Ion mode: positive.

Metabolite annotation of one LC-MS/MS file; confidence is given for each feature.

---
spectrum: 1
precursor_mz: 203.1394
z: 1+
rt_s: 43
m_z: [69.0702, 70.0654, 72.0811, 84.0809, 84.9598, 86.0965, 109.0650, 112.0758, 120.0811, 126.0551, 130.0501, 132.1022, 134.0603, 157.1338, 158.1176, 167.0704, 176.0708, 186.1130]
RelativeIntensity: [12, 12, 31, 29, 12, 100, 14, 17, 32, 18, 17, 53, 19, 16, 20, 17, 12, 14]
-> Likely formula C9H18N2O3 ([M+H]+, ion C9H19N2O3+).
Candidates for C9H18N2O3 [M+H]+, with the chance of each: Ala-Ile, CCC(C)C(NC(=O)C(C)N)C(=O)O, p=6% | Ala-Leu, CC(C)CC(NC(=O)C(C)N)C(=O)O, p=4% | 2-(3-aminopropanoylamino)-3-methylpentanoic acid, CCC(C)C(NC(=O)CCN)C(=O)O, p=4% | other, p=86%
Peak assignments: 69.0702: C5H9+ loss of C4H10N2O3 | 70.0654: C4H8N+ loss of C5H11NO3 | 72.0811: C4H10N+ loss of C5H9NO3 | 84.0809: C5H10N+ loss of C4H9NO3 | 86.0965: C5H12N+ loss of C4H7NO3 | 109.0650: C7H9O+ loss of C2H10N2O2 | 112.0758: C6H10NO+ loss of C3H9NO2 | 120.0811: C8H10N+ loss of CH9NO3 | 126.0551: C6H8NO2+ loss of C3H11NO | 130.0501: C5H8NO3+ loss of C4H11N | 132.1022: C6H14NO2+ loss of C3H5NO | 157.1338: C8H17N2O+ loss of CH2O2 | 158.1176: C8H16NO2+ loss of CH3NO | 186.1130: C9H16NO3+ loss of NH3

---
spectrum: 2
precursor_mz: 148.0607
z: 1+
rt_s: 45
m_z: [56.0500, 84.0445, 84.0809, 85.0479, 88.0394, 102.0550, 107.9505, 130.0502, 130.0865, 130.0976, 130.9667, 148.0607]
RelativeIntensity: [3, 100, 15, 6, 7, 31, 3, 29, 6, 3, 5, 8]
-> Neutral formula C5H9NO4 ([M+H]+); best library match glutamic acid, SMILES NC(CCC(=O)O)C(=O)O. (Organic acids and derivatives / Carboxylic acids and derivatives).
Peak assignments: 56.0500: C3H6N+ loss of C2H4O4 | 84.0445: C4H6NO+ loss of CH2O2 + H2O | 102.0550: C4H8NO2+ loss of CH2O2 | 130.0502: C5H8NO3+ loss of H2O | 148.0607: C5H10NO4+ (precursor)

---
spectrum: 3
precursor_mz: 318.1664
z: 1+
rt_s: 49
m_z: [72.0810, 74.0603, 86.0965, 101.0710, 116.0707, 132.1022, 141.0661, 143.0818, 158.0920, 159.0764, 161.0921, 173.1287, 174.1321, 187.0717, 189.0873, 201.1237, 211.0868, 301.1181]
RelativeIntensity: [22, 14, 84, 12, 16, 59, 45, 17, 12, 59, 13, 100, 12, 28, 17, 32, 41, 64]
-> Likely formula C13H23N3O6 ([M+H]+, ion C13H24N3O6+).
Peak assignments: 72.0810: C4H10N+ | 74.0603: C3H8NO+ | 86.0965: C5H12N+ | 101.0710: C4H9N2O+ | 116.0707: C5H10NO2+ | 132.1022: C6H14NO2+ loss of C7H10N2O4 | 141.0661: C6H9N2O2+ loss of C7H15NO4 | 143.0818: C6H11N2O2+ loss of C7H13NO4 | 158.0920: C6H12N3O2+ loss of C7H12O4 | 159.0764: C6H11N2O3+ loss of C7H13NO3 | 161.0921: C6H13N2O3+ loss of C7H11NO3 | 173.1287: C8H17N2O2+ loss of C5H7NO4 | 187.0717: C7H11N2O4+ loss of C6H13NO2 | 189.0873: C7H13N2O4+ loss of C6H11NO2 | 201.1237: C9H17N2O3+ loss of C4H7NO3

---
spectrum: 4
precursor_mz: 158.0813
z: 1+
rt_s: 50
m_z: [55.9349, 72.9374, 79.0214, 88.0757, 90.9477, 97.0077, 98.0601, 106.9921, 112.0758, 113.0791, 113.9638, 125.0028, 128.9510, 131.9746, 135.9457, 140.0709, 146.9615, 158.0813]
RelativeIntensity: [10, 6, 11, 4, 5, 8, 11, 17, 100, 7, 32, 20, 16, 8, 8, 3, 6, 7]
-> Likely formula C7H11NO3 ([M+H]+, ion C7H12NO3+).
Peak assignments: 98.0601: C5H8NO+ loss of C2H4O2 | 112.0758: C6H10NO+ loss of CH2O2 | 158.0813: C7H12NO3+ (precursor)

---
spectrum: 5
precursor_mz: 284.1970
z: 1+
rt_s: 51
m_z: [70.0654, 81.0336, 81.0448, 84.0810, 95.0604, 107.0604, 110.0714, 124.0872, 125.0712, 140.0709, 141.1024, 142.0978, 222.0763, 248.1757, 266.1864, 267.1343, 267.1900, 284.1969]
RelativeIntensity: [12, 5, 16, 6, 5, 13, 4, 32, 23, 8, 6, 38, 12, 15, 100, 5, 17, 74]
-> Likely formula C14H25N3O3 ([M+H]+, ion C14H26N3O3+).
Candidates for C14H25N3O3 [M+H]+, with the chance of each: CCCCCC(O)CC(=O)NC(CO)Cc1cnc[nH]1 (in silico), p=6% | O=C(CCCCCCCO)NC(CO)Cc1cnc[nH]1 (in silico), p=3% | CCC(O)CCCCC(=O)NC(CO)Cc1cnc[nH]1 (in silico), p=3% | other, p=88%
Peak assignments: 70.0654: C4H8N+ | 81.0336: C5H5O+ | 81.0448: C4H5N2+ | 84.0810: C5H10N+ | 95.0604: C5H7N2+ loss of C9H19NO3 | 107.0604: C6H7N2+ loss of C8H19NO3 | 110.0714: C5H8N3+ loss of C9H18O3 | 124.0872: C6H10N3+ loss of C8H16O3 | 125.0712: C6H9N2O+ loss of C8H17NO2 | 140.0709: C7H10NO2+ loss of C7H16N2O | 141.1024: C7H13N2O+ loss of C7H13NO2 | 142.0978: C6H12N3O+ loss of C8H14O2 | 248.1757: C14H22N3O+ loss of 2 H2O | 266.1864: C14H24N3O2+ loss of H2O | 284.1969: C14H26N3O3+ (precursor)

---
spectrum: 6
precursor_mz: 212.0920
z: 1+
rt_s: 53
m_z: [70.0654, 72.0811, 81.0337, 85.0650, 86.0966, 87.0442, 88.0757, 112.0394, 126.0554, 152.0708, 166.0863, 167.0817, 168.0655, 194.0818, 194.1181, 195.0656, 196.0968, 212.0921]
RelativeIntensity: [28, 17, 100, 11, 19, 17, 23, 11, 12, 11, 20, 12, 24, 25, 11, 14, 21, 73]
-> Likely formula C10H13NO4 ([M+H]+, ion C10H14NO4+).
Peak assignments: 70.0654: C4H8N+ loss of C6H6O4 | 72.0811: C4H10N+ loss of C6H4O4 | 81.0337: C5H5O+ loss of C5H9NO3 | 85.0650: C5H9O+ loss of C5H5NO3 | 87.0442: C4H7O2+ loss of C6H7NO2 | 88.0757: C4H10NO+ loss of C6H4O3 | 112.0394: C5H6NO2+ loss of C5H8O2 | 126.0554: C6H8NO2+ loss of C4H6O2 | 152.0708: C8H10NO2+ loss of C2H4O2 | 166.0863: C9H12NO2+ loss of CH2O2 | 168.0655: C8H10NO3+ loss of C2H4O | 194.0818: C10H12NO3+ loss of H2O | 195.0656: C10H11O4+ loss of NH3 | 212.0921: C10H14NO4+ (precursor)

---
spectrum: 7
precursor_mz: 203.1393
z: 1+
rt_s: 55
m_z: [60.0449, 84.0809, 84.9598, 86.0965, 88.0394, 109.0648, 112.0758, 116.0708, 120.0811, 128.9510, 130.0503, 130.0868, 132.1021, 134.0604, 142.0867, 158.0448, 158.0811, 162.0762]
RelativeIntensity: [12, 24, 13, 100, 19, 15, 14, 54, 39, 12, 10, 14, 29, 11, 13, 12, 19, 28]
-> Likely formula C9H18N2O3 ([M+H]+, ion C9H19N2O3+).
Candidates for C9H18N2O3 [M+H]+, with the chance of each: Ala-Ile, CCC(C)C(NC(=O)C(C)N)C(=O)O, p=6% | Ala-Leu, CC(C)CC(NC(=O)C(C)N)C(=O)O, p=4% | other, p=90%
Peak assignments: 60.0449: C2H6NO+ loss of C7H13NO2 | 84.0809: C5H10N+ loss of C4H9NO3 | 86.0965: C5H12N+ loss of C4H7NO3 | 88.0394: C3H6NO2+ loss of C6H13NO | 109.0648: C7H9O+ loss of C2H10N2O2 | 112.0758: C6H10NO+ loss of C3H9NO2 | 116.0708: C5H10NO2+ loss of C4H9NO | 120.0811: C8H10N+ loss of CH9NO3 | 130.0503: C5H8NO3+ loss of C4H11N | 130.0868: C6H12NO2+ loss of C3H7NO | 132.1021: C6H14NO2+ loss of C3H5NO | 142.0867: C7H12NO2+ loss of C2H7NO | 158.0811: C7H12NO3+ loss of C2H7N

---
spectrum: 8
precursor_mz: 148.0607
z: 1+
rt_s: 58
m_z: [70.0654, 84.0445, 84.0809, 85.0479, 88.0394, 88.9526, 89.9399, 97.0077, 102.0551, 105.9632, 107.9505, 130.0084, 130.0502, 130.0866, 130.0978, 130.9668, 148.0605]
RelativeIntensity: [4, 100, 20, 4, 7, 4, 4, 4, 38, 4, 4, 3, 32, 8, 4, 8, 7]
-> glutamic acid, NC(CCC(=O)O)C(=O)O; C5H9NO4, [M+H]+. No standard was run. Class: Carboxylic acids and derivatives.
Candidates for C5H9NO4 [M+H]+, with the chance of each: glutamic acid, NC(CCC(=O)O)C(=O)O, p=91% | other, p=9%
Peak assignments: 70.0654: C4H8N+ loss of CH2O4 | 84.0445: C4H6NO+ loss of CH2O2 + H2O | 88.0394: C3H6NO2+ loss of C2H4O2 | 102.0551: C4H8NO2+ loss of CH2O2 | 130.0502: C5H8NO3+ loss of H2O | 148.0605: C5H10NO4+ (precursor)

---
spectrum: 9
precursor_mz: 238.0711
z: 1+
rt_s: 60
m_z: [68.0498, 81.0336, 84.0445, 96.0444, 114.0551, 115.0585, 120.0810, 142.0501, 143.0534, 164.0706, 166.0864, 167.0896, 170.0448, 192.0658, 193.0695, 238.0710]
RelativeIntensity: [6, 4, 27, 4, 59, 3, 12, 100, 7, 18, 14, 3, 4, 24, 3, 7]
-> The ion is C11H12NO5+. Class: Carboxylic acids and derivatives.
Peak assignments: 68.0498: C4H6N+ loss of C7H6O5 | 81.0336: C5H5O+ loss of C6H7NO4 | 84.0445: C4H6NO+ loss of C7H6O4 | 114.0551: C5H8NO2+ loss of C6H4O3 | 120.0810: C8H10N+ loss of C3H2O5 | 142.0501: C6H8NO3+ loss of C5H4O2 | 164.0706: C9H10NO2+ loss of C2H2O3 | 166.0864: C9H12NO2+ loss of C2O3 | 170.0448: C7H8NO4+ loss of C4H4O | 192.0658: C10H10NO3+ loss of CH2O2 | 238.0710: C11H12NO5+ (precursor)

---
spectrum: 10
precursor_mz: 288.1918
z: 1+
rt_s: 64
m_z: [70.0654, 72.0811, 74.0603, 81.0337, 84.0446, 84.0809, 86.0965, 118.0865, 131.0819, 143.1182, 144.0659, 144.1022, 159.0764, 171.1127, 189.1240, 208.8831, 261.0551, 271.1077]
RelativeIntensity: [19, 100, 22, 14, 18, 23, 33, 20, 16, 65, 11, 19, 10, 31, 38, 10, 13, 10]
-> Likely formula C13H25N3O4 ([M+H]+, ion C13H26N3O4+).
Candidates for C13H25N3O4 [M+H]+, with the chance of each: Ala-Val-Val, CC(N)C(=O)NC(C(=O)NC(C(=O)O)C(C)C)C(C)C, p=35% | Val-Ala-Val, CC(NC(=O)C(N)C(C)C)C(=O)NC(C(=O)O)C(C)C, p=4% | other, p=61%
Peak assignments: 70.0654: C4H8N+ | 72.0811: C4H10N+ | 74.0603: C3H8NO+ | 81.0337: C5H5O+ | 84.0446: C4H6NO+ | 84.0809: C5H10N+ | 86.0965: C5H12N+ | 118.0865: C5H12NO2+ loss of C8H14N2O2 | 131.0819: C5H11N2O2+ loss of C8H15NO2 | 143.1182: C7H15N2O+ loss of C6H11NO3 | 144.0659: C6H10NO3+ loss of C7H16N2O | 144.1022: C7H14NO2+ loss of C6H12N2O2 | 159.0764: C6H11N2O3+ loss of C7H15NO | 171.1127: C8H15N2O2+ loss of C5H11NO2 | 189.1240: C8H17N2O3+ loss of C5H9NO

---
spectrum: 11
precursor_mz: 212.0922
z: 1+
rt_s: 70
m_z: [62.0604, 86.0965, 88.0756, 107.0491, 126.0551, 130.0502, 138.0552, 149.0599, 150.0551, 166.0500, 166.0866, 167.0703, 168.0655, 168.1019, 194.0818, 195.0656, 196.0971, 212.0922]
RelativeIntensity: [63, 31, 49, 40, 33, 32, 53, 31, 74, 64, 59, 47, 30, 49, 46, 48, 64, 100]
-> Likely formula C10H13NO4 ([M+H]+, ion C10H14NO4+).
Candidates for C10H13NO4 [M+H]+, with the chance of each: methyldopa, CC(N)(Cc1ccc(O)c(O)c1)C(=O)O, p=18% | OCCn1c(O)c2c(c1O)C1CCC2O1, p=4% | other, p=78%
Peak assignments: 62.0604: C2H8NO+ loss of C8H6O3 | 88.0756: C4H10NO+ loss of C6H4O3 | 107.0491: C7H7O+ loss of C3H7NO3 | 126.0551: C6H8NO2+ loss of C4H6O2 | 130.0502: C5H8NO3+ loss of C5H6O | 138.0552: C7H8NO2+ loss of C3H6O2 | 149.0599: C9H9O2+ loss of CH5NO2 | 150.0551: C8H8NO2+ loss of C2H6O2 | 166.0500: C8H8NO3+ loss of C2H6O | 166.0866: C9H12NO2+ loss of CH2O2 | 167.0703: C9H11O3+ loss of CH3NO | 168.0655: C8H10NO3+ loss of C2H4O | 168.1019: C9H14NO2+ loss of CO2 | 194.0818: C10H12NO3+ loss of H2O | 195.0656: C10H11O4+ loss of NH3 | 212.0922: C10H14NO4+ (precursor)

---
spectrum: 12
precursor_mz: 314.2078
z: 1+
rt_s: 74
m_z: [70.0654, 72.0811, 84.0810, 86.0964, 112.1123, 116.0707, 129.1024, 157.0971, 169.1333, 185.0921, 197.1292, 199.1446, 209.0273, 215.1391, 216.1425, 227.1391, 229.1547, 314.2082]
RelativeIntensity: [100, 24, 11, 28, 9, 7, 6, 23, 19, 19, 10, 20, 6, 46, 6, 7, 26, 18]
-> Likely formula C15H27N3O4 ([M+H]+, ion C15H28N3O4+).
Peak assignments: 70.0654: C4H8N+ | 72.0811: C4H10N+ | 84.0810: C5H10N+ | 86.0964: C5H12N+ | 112.1123: C7H14N+ | 116.0707: C5H10NO2+ loss of C10H18N2O2 | 129.1024: C6H13N2O+ loss of C9H15NO3 | 157.0971: C7H13N2O2+ loss of C8H15NO2 | 169.1333: C9H17N2O+ loss of C6H11NO3 | 185.0921: C8H13N2O3+ loss of C7H15NO | 197.1292: C10H17N2O2+ loss of C5H11NO2 | 199.1446: C10H19N2O2+ loss of C5H9NO2 | 215.1391: C10H19N2O3+ loss of C5H9NO | 227.1391: C11H19N2O3+ loss of C4H9NO | 229.1547: C11H21N2O3+ loss of C4H7NO | 314.2082: C15H28N3O4+ (precursor)

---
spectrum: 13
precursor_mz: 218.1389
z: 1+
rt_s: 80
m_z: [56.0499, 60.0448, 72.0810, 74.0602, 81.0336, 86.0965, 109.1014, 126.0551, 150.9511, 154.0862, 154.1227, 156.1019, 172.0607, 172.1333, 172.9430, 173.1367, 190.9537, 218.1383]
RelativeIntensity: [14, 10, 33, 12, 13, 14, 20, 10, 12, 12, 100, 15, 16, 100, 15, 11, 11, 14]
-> The ion is C10H20NO4+. Class: Carboxylic acids and derivatives.
Peak assignments: 56.0499: C3H6N+ loss of C7H14O4 | 60.0448: C2H6NO+ loss of C8H14O3 | 72.0810: C4H10N+ loss of C6H10O4 | 74.0602: C3H8NO+ loss of C7H12O3 | 81.0336: C5H5O+ loss of C5H15NO3 | 86.0965: C5H12N+ loss of C5H8O4 | 109.1014: C8H13+ loss of C2H7NO4 | 154.0862: C8H12NO2+ loss of C2H8O2 | 154.1227: C9H16NO+ loss of CH2O2 + H2O | 156.1019: C8H14NO2+ loss of C2H6O2 | 172.1333: C9H18NO2+ loss of CH2O2 | 218.1383: C10H20NO4+ (precursor)

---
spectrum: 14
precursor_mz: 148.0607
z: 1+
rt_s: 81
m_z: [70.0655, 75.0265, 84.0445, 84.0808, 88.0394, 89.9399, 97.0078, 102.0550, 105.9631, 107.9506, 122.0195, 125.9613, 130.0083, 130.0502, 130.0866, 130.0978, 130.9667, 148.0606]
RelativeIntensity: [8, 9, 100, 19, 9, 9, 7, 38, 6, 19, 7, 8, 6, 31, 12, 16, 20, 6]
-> glutamic acid, NC(CCC(=O)O)C(=O)O; C5H9NO4, [M+H]+. No standard was run. Class: Carboxylic acids and derivatives.
Candidates for C5H9NO4 [M+H]+, with the chance of each: glutamic acid, NC(CCC(=O)O)C(=O)O, p=91% | other, p=9%
Peak assignments: 70.0655: C4H8N+ loss of CH2O4 | 84.0445: C4H6NO+ loss of CH2O2 + H2O | 88.0394: C3H6NO2+ loss of C2H4O2 | 102.0550: C4H8NO2+ loss of CH2O2 | 130.0502: C5H8NO3+ loss of H2O | 148.0606: C5H10NO4+ (precursor)

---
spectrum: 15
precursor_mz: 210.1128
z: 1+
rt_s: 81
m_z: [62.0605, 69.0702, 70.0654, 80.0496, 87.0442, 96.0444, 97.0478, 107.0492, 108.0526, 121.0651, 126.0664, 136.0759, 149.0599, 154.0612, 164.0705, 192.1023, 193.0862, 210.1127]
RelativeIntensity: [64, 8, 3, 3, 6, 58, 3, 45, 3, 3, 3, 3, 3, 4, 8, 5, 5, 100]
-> Likely formula C11H15NO3 ([M+H]+, ion C11H16NO3+).
Candidates for C11H15NO3 [M+H]+, with the chance of each: N-(2-hydroxyethyl)-3-(4-hydroxyphenyl)propanamide, O=C(CCc1ccc(O)cc1)NCCO, p=18% | NCCOC(=O)CCc1ccccc1O, p=11% | NCCOC(=O)CCc1ccc(O)cc1 (in silico), p=9% | other, p=62%
Peak assignments: 62.0605: C2H8NO+ loss of C9H8O2 | 69.0702: C5H9+ loss of C6H7NO3 | 70.0654: C4H8N+ loss of C7H8O3 | 80.0496: C5H6N+ loss of C6H10O3 | 87.0442: C4H7O2+ loss of C7H9NO | 96.0444: C5H6NO+ loss of C6H10O2 | 107.0492: C7H7O+ loss of C4H9NO2 | 121.0651: C8H9O+ loss of C3H7NO2 | 136.0759: C8H10NO+ loss of C3H6O2 | 149.0599: C9H9O2+ loss of C2H7NO | 164.0705: C9H10NO2+ loss of C2H6O | 192.1023: C11H14NO2+ loss of H2O | 193.0862: C11H13O3+ loss of NH3 | 210.1127: C11H16NO3+ (precursor)

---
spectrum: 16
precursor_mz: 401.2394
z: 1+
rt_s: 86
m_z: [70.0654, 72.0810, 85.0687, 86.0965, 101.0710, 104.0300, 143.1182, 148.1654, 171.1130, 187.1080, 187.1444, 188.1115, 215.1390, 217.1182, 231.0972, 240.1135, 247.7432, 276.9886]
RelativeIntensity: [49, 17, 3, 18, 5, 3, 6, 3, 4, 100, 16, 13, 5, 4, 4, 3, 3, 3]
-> Likely formula C18H32N4O6 ([M+H]+, ion C18H33N4O6+). Class: Polypeptides.
Candidates for C18H32N4O6 [M+H]+, with the chance of each: CCC(C)C(NC(=O)C(N)C(C)O)C(=O)N1CCCC1C(=O)NC(C)C(=O)O (in silico), p=8% | CC(C)CC(NC(=O)C(N)C(C)O)C(=O)N1CCCC1C(=O)NC(C)C(=O)O (in silico), p=6% | other, p=86%
Peak assignments: 70.0654: C4H8N+ | 72.0810: C4H10N+ | 86.0965: C5H12N+ | 101.0710: C4H9N2O+ | 143.1182: C7H15N2O+ | 171.1130: C8H15N2O2+ | 187.1080: C8H15N2O3+ | 187.1444: C9H19N2O2+ | 215.1390: C10H19N2O3+ loss of C8H14N2O3 | 217.1182: C9H17N2O4+ loss of C9H16N2O2

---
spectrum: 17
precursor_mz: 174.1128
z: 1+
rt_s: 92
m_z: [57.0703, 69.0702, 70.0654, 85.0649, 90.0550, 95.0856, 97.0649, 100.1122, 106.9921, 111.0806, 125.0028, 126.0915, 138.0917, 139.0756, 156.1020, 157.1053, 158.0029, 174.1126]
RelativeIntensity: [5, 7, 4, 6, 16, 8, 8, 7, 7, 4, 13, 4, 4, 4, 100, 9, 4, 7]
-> Likely formula C8H15NO3 ([M+H]+, ion C8H16NO3+).
Peak assignments: 57.0703: C4H9+ loss of C4H7NO3 | 69.0702: C5H9+ loss of C3H7NO3 | 70.0654: C4H8N+ loss of C4H8O3 | 85.0649: C5H9O+ loss of C3H7NO2 | 90.0550: C3H8NO2+ loss of C5H8O | 95.0856: C7H11+ loss of CH5NO3 | 97.0649: C6H9O+ loss of C2H7NO2 | 100.1122: C6H14N+ loss of C2H2O3 | 111.0806: C7H11O+ loss of CH5NO2 | 126.0915: C7H12NO+ loss of CH4O2 | 138.0917: C8H12NO+ loss of 2 H2O | 156.1020: C8H14NO2+ loss of H2O | 174.1126: C8H16NO3+ (precursor)

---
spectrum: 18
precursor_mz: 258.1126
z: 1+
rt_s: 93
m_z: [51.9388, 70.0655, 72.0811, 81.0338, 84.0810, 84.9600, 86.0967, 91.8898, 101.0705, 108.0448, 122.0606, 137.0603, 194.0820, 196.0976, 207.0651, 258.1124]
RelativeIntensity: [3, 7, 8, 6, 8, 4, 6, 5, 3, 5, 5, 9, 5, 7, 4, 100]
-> Tentative composition C15H16NO3+.
Peak assignments: 70.0655: C4H8N+ loss of C11H8O3 | 72.0811: C4H10N+ loss of C11H6O3 | 81.0338: C5H5O+ loss of C10H11NO2 | 84.0810: C5H10N+ loss of C10H6O3 | 108.0448: C6H6NO+ loss of C9H10O2 | 122.0606: C7H8NO+ loss of C8H8O2 | 137.0603: C8H9O2+ loss of C7H7NO | 194.0820: C10H12NO3+ loss of C5H4 | 258.1124: C15H16NO3+ (precursor)

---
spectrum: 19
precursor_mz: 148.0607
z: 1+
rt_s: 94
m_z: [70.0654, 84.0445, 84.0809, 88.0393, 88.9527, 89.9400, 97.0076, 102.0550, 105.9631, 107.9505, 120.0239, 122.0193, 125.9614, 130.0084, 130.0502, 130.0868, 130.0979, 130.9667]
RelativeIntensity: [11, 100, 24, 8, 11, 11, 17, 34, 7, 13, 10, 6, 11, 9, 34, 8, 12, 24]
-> glutamic acid, NC(CCC(=O)O)C(=O)O; C5H9NO4, [M+H]+. No standard was run. Class: Carboxylic acids and derivatives.
Candidates for C5H9NO4 [M+H]+, with the chance of each: glutamic acid, NC(CCC(=O)O)C(=O)O, p=94% | other, p=6%
Peak assignments: 70.0654: C4H8N+ loss of CH2O4 | 84.0445: C4H6NO+ loss of CH2O2 + H2O | 88.0393: C3H6NO2+ loss of C2H4O2 | 102.0550: C4H8NO2+ loss of CH2O2 | 130.0502: C5H8NO3+ loss of H2O

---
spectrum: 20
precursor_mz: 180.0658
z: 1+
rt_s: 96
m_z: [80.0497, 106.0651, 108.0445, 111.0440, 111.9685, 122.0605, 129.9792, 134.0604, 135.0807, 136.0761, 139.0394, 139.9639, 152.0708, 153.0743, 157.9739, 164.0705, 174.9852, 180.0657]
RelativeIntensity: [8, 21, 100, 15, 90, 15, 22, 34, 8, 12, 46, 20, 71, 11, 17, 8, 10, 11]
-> The ion is C9H10NO3+.
Candidates, with the chance of each: 2-[2-formyl-5-(hydroxymethyl)pyrrol-1-yl]propanoic acid, CC(C(=O)O)n1c(C=O)ccc1CO as [M+H-H2O]+ (in silico), p=9% | CC1C(=O)OCc2ccc(C=O)n21 as [M+H]+, p=8% | other, p=83%
Peak assignments: 80.0497: C5H6N+ loss of C4H4O3 | 106.0651: C7H8N+ loss of C2H2O3 | 108.0445: C6H6NO+ loss of C3H4O2 | 111.0440: C6H7O2+ loss of C3H3NO | 122.0605: C7H8NO+ loss of C2H2O2 | 134.0604: C8H8NO+ loss of CH2O2 | 136.0761: C8H10NO+ loss of CO2 | 139.0394: C7H7O3+ loss of C2H3N | 152.0708: C8H10NO2+ loss of CO | 180.0657: C9H10NO3+ (precursor)

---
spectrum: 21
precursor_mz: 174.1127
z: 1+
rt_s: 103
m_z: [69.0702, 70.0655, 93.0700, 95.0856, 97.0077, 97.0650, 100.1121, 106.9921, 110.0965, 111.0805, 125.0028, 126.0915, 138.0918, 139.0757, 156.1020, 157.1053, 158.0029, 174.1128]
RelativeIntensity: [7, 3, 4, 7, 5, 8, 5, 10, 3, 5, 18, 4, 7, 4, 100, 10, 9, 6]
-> Likely formula C8H15NO3 ([M+H]+, ion C8H16NO3+).
Candidates for C8H15NO3 [M+H]+, with the chance of each: 8-amino-3-oxooctanoic acid, NCCCCCC(=O)CC(=O)O, p=10% | other, p=90%
Peak assignments: 69.0702: C5H9+ loss of C3H7NO3 | 95.0856: C7H11+ loss of CH5NO3 | 97.0650: C6H9O+ loss of C2H7NO2 | 100.1121: C6H14N+ loss of C2H2O3 | 111.0805: C7H11O+ loss of CH5NO2 | 138.0918: C8H12NO+ loss of 2 H2O | 139.0757: C8H11O2+ loss of H2O + NH3 | 156.1020: C8H14NO2+ loss of H2O | 174.1128: C8H16NO3+ (precursor)

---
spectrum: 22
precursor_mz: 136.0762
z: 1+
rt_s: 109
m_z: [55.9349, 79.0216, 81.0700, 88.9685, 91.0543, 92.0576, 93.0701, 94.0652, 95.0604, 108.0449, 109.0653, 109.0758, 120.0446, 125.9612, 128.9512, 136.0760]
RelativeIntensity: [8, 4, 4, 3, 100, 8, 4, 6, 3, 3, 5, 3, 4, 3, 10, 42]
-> The ion is C8H10NO+. Class: Benzene and substituted derivatives.
Peak assignments: 81.0700: C6H9+ loss of C2HNO | 91.0543: C7H7+ loss of CH3NO | 94.0652: C6H8N+ loss of C2H2O | 109.0653: C7H9O+ loss of HCN | 120.0446: C7H6NO+ loss of CH4 | 136.0760: C8H10NO+ (precursor)

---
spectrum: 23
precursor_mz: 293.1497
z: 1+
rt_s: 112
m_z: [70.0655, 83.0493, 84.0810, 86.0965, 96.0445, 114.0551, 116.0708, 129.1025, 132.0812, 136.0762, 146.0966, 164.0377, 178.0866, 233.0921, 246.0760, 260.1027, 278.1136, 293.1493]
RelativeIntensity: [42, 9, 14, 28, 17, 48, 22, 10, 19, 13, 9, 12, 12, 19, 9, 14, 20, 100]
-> Likely formula C15H20N2O4 ([M+H]+, ion C15H21N2O4+).
Peak assignments: 70.0655: C4H8N+ | 83.0493: C5H7O+ | 84.0810: C5H10N+ | 86.0965: C5H12N+ | 96.0445: C5H6NO+ loss of C10H15NO3 | 114.0551: C5H8NO2+ loss of C10H13NO2 | 116.0708: C5H10NO2+ loss of C10H11NO2 | 129.1025: C6H13N2O+ loss of C9H8O3 | 132.0812: C9H10N+ loss of C6H11NO4 | 136.0762: C8H10NO+ loss of C7H11NO3 | 146.0966: C10H12N+ loss of C5H9NO4 | 178.0866: C10H12NO2+ loss of C5H9NO2 | 233.0921: C12H13N2O3+ loss of C3H8O | 293.1493: C15H21N2O4+ (precursor)

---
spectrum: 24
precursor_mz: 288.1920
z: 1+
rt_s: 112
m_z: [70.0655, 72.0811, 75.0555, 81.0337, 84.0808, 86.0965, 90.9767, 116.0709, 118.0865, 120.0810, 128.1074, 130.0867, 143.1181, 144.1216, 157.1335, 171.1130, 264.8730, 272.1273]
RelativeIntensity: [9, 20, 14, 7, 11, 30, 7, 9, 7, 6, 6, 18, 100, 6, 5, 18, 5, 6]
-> Likely formula C13H25N3O4 ([M+H]+, ion C13H26N3O4+).
Candidates for C13H25N3O4 [M+H]+, with the chance of each: Gly-Ile-Val, CCC(C)C(NC(=O)CN)C(=O)NC(C(=O)O)C(C)C, p=21% | Gly-Leu-Val, CC(C)CC(NC(=O)CN)C(=O)NC(C(=O)O)C(C)C, p=10% | other, p=69%
Peak assignments: 70.0655: C4H8N+ | 72.0811: C4H10N+ | 75.0555: C2H7N2O+ | 81.0337: C5H5O+ | 84.0808: C5H10N+ | 86.0965: C5H12N+ | 116.0709: C5H10NO2+ loss of C8H16N2O2 | 118.0865: C5H12NO2+ loss of C8H14N2O2 | 120.0810: C8H10N+ loss of C5H16N2O4 | 128.1074: C7H14NO+ loss of C6H12N2O3 | 130.0867: C6H12NO2+ loss of C7H14N2O2 | 143.1181: C7H15N2O+ loss of C6H11NO3 | 157.1335: C8H17N2O+ loss of C5H9NO3 | 171.1130: C8H15N2O2+ loss of C5H11NO2

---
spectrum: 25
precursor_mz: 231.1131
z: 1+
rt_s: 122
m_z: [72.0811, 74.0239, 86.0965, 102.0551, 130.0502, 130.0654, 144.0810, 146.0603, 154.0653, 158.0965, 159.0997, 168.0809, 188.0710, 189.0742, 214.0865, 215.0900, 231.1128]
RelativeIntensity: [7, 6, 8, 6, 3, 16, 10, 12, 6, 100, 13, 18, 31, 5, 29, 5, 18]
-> C13H14N2O2, seen as [M+H]+. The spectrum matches Tetrahydroharman-3-carboxylic acid, CC1NC(C(=O)O)Cc2c1[nH]c1ccccc21 (MSI level 2). Class: Harmala alkaloids.
Peak assignments: 74.0239: C2H4NO2+ loss of C11H11N | 102.0551: C4H8NO2+ loss of C9H7N | 130.0654: C9H8N+ indolylmethyl (quinolinium) | 144.0810: C10H10N+ loss of C3H5NO2 | 146.0603: C9H8NO+ loss of C4H7NO | 154.0653: C11H8N+ loss of C2H7NO2 | 158.0965: C11H12N+ loss of C2H3NO2 | 168.0809: C12H10N+ loss of CH5NO2 | 188.0710: C11H10NO2+ loss of C2H5N | 214.0865: C13H12NO2+ loss of NH3 | 231.1128: C13H15N2O2+ (precursor)

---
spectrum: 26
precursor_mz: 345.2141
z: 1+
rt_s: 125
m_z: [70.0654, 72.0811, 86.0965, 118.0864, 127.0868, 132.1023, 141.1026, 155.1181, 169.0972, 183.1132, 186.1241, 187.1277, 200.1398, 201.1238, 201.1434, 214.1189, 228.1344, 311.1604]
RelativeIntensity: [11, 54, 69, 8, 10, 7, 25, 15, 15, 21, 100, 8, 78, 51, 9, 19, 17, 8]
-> Likely formula C15H28N4O5 ([M+H]+, ion C15H29N4O5+).
Peak assignments: 70.0654: C4H8N+ | 72.0811: C4H10N+ | 86.0965: C5H12N+ | 118.0864: C5H12NO2+ | 127.0868: C6H11N2O+ | 132.1023: C6H14NO2+ | 141.1026: C7H13N2O+ | 155.1181: C8H15N2O+ loss of C7H14N2O4 | 169.0972: C8H13N2O2+ loss of C7H16N2O3 | 183.1132: C9H15N2O2+ loss of C6H14N2O3 | 186.1241: C8H16N3O2+ loss of C7H13NO3 | 200.1398: C9H18N3O2+ loss of C6H11NO3 | 201.1238: C9H17N2O3+ loss of C6H12N2O2 | 214.1189: C9H16N3O3+ loss of C6H13NO2 | 228.1344: C10H18N3O3+ loss of C5H11NO2

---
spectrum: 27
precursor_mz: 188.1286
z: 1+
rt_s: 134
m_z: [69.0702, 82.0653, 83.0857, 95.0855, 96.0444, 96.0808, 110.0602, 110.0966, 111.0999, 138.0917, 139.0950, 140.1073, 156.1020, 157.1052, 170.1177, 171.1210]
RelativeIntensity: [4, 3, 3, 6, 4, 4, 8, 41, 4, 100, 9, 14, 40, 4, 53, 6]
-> Likely formula C9H17NO3 ([M+H]+, ion C9H18NO3+).
Peak assignments: 95.0855: C7H11+ loss of C2H7NO3 | 96.0808: C6H10N+ loss of C3H8O3 | 110.0602: C6H8NO+ loss of C3H10O2 | 110.0966: C7H12N+ loss of C2H6O3 | 138.0917: C8H12NO+ loss of CH6O2 | 140.1073: C8H14NO+ loss of CH4O2 | 156.1020: C8H14NO2+ loss of CH4O | 170.1177: C9H16NO2+ loss of H2O

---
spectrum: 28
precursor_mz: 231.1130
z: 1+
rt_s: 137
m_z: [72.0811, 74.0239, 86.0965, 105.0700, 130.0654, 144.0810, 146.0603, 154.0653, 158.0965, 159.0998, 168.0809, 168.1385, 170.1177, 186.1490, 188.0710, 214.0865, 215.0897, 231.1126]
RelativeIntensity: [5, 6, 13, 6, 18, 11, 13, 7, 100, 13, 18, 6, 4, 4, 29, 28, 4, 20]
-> Tentative: Tetrahydroharman-3-carboxylic acid (C13H14N2O2, [M+H]+), CC1NC(C(=O)O)Cc2c1[nH]c1ccccc21, or a close isomer. Compound class: Alkaloids and derivatives > Harmala alkaloids.
Peak assignments: 74.0239: C2H4NO2+ loss of C11H11N | 130.0654: C9H8N+ loss of C4H7NO2 | 144.0810: C10H10N+ loss of C3H5NO2 | 146.0603: C9H8NO+ loss of C4H7NO | 154.0653: C11H8N+ loss of C2H7NO2 | 158.0965: C11H12N+ loss of C2H3NO2 | 168.0809: C12H10N+ loss of CH5NO2 | 188.0710: C11H10NO2+ loss of C2H5N | 214.0865: C13H12NO2+ loss of NH3 | 231.1126: C13H15N2O2+ (precursor)

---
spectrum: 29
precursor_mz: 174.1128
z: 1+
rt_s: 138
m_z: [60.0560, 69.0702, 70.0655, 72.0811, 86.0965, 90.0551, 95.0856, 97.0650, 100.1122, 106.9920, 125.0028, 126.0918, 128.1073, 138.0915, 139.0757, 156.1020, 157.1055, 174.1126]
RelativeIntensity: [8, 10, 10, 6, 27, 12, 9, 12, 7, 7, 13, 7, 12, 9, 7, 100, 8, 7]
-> Likely formula C8H15NO3 ([M+H]+, ion C8H16NO3+).
Candidates for C8H15NO3 [M+H]+, with the chance of each: N-acetyl-l-leucine, CC(=O)NC(CC(C)C)C(=O)O, p=8% | acetyl (2S,3S)-2-amino-3-methylpentanoate, CCC(C)C(N)C(=O)OC(C)=O, p=4% | N-Acetyl-allo-isoleucine, CCC(C)C(NC(C)=O)C(=O)O, p=4% | N-acetyl-d-norleucine, CCCCC(NC(C)=O)C(=O)O, p=3% | other, p=81%
Peak assignments: 69.0702: C5H9+ loss of C3H7NO3 | 70.0655: C4H8N+ loss of C4H8O3 | 72.0811: C4H10N+ loss of C4H6O3 | 86.0965: C5H12N+ loss of C3H4O3 | 90.0551: C3H8NO2+ loss of C5H8O | 95.0856: C7H11+ loss of CH5NO3 | 97.0650: C6H9O+ loss of C2H7NO2 | 100.1122: C6H14N+ loss of C2H2O3 | 126.0918: C7H12NO+ loss of CH4O2 | 128.1073: C7H14NO+ loss of CH2O2 | 138.0915: C8H12NO+ loss of 2 H2O | 139.0757: C8H11O2+ loss of H2O + NH3 | 156.1020: C8H14NO2+ loss of H2O | 174.1126: C8H16NO3+ (precursor)
